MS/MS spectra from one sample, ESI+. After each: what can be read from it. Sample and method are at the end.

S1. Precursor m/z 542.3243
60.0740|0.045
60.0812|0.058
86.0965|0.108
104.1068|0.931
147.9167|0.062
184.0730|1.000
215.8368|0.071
lysophosphatidylcholine; LPC 20:5; C28H48NO7P; [M+H]+. The chain is known only by its carbons and double bonds. Retention time: 311 s.
Fragment ions: m/z 60.0812 C3H10N+; m/z 86.0965 C5H12N+; m/z 104.1068 C5H14NO+; m/z 184.0730 C5H15NO4P+

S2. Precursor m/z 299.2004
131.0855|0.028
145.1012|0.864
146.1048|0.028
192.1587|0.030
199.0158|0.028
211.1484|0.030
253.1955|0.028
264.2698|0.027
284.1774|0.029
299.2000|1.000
Tentative composition C20H27O2+. Confidence 0.81. Retention time: 313 s.
Fragment ions: m/z 145.1012 C11H13+ (C9H14O2 lost); m/z 299.2000 C20H27O2+ precursor

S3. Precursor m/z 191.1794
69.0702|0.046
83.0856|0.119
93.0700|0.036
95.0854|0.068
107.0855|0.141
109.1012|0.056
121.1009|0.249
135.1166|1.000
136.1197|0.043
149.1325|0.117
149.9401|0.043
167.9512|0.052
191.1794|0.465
Ion formula C14H23+; adduct and structure open. Confidence 1.00. Retention time: 318 s.
Fragment ions: m/z 69.0702 C5H9+ (C9H14 lost); m/z 83.0856 C6H11+ (C8H12 lost); m/z 95.0854 C7H11+ (C7H12 lost); m/z 107.0855 C8H11+ (C6H12 lost); m/z 109.1012 C8H13+ (C6H10 lost); m/z 121.1009 C9H13+ (C5H10 lost); m/z 135.1166 C10H15+ (C4H8 lost); m/z 149.1325 C11H17+ (C3H6 lost); m/z 191.1794 C14H23+ precursor

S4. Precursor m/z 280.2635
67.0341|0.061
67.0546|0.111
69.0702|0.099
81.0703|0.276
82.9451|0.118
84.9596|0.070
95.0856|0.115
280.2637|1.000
Ion formula C18H34NO+; adduct and structure open. Confidence 1.00. Retention time: 328 s.
Fragment ions: m/z 67.0546 C5H7+; m/z 69.0702 C5H9+; m/z 81.0703 C6H9+ (C12H25NO lost); m/z 95.0856 C7H11+ (C11H23NO lost); m/z 280.2637 C18H34NO+ precursor

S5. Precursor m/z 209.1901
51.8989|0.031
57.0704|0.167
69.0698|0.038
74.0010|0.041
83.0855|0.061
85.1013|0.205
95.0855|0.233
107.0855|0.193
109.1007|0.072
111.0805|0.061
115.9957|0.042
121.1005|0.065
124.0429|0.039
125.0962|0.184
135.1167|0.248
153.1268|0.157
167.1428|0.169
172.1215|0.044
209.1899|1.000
Ion formula C14H25O+; adduct and structure open. Confidence 1.00. Retention time: 318 s.
Fragment ions: m/z 57.0704 C4H9+ (C10H16O lost); m/z 69.0698 C5H9+ (C9H16O lost); m/z 83.0855 C6H11+ (C8H14O lost); m/z 85.1013 C6H13+ (C8H12O lost); m/z 95.0855 C7H11+ (C7H14O lost); m/z 107.0855 C8H11+ (C6H14O lost); m/z 109.1007 C8H13+ (C6H12O lost); m/z 111.0805 C7H11O+ (C7H14 lost); m/z 121.1005 C9H13+ (C5H12O lost); m/z 125.0962 C8H13O+ (C6H12 lost); m/z 135.1167 C10H15+ (C4H10O lost); m/z 153.1268 C10H17O+ (C4H8 lost); m/z 167.1428 C11H19O+ (C3H6 lost); m/z 209.1899 C14H25O+ precursor

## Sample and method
Species: Mus musculus
Instrument: Q Exactive
Sample: material: blood plasma; treatment: heat-killed Mycobacterium vaccae immunization; setting: normal light:dark cycle; social defeat: yes; strain: C57BL/6N; method: C18 reverse phase, positive mode, Q Exactive; latitude and longitude as deposited: 40.10 N, 107.25 W; time: day 64
Title: ONR Primary - plasma
Accession: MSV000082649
